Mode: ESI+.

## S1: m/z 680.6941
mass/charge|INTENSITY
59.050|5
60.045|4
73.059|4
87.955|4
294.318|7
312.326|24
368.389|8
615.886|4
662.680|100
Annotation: C44H90NO3+; most likely C44H89NO3 as [M+H]+. No structure assigned. (p = 0.99).
Peaks: 59.050 = C3H7O+; 312.326 = C20H42NO+; 368.389 = C24H50NO+; 662.680 = C44H88NO2+

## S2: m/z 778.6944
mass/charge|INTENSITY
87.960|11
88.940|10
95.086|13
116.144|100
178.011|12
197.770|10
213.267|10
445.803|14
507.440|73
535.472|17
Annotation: The ion is C48H92NO6+. (p = 1.00).
Peaks: 95.086 = C7H11+; 507.440 = C32H59O4+; 535.472 = C34H63O4+

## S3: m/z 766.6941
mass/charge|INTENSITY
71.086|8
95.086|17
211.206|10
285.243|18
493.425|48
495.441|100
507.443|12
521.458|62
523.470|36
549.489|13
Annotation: triacylglycerol; TG 44:1; C47H88O6; [M+NH4]+. Sum composition; the individual chains are not resolved.
Peaks: 71.086 = C5H11+; 95.086 = C7H11+; 211.206 = C14H27O+; 285.243 = C17H33O3+; 493.425 = C31H57O4+; 495.441 = C31H59O4+; 507.443 = C32H59O4+; 521.458 = C33H61O4+; 549.489 = C35H65O4+

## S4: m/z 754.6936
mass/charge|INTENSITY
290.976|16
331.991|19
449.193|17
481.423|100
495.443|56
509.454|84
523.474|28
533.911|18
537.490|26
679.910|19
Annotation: Level 3: TG 43:0 | C46H88O6 | [M+NH4]+.
Peaks: 495.443 = C31H59O4+; 523.474 = C33H63O4+; 537.490 = C34H65O4+

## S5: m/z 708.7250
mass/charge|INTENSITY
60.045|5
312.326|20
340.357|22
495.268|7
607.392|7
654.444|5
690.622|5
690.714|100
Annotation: C46H94NO3+; most likely C46H93NO3 as [M+H]+. No structure assigned. (p = 0.97).
Peaks: 60.045 = C2H6NO+; 312.326 = C20H42NO+; 340.357 = C22H46NO+; 690.714 = C46H92NO2+

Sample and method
Organism: Homo sapiens
Instrument: Thermo Q Exactive Orbitrap
Study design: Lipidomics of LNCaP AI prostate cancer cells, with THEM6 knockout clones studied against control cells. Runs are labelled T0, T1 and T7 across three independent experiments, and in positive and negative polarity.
This injection: method: positive polarity, reversed-phase C18; strain: LNCaP AI; extract: butanol-methanol (1:1); material: LNCaP AI cells; chromatography: Reversed phase; Acquity CSH C18 (100 x 2.1mm, 1.7um)
Dataset: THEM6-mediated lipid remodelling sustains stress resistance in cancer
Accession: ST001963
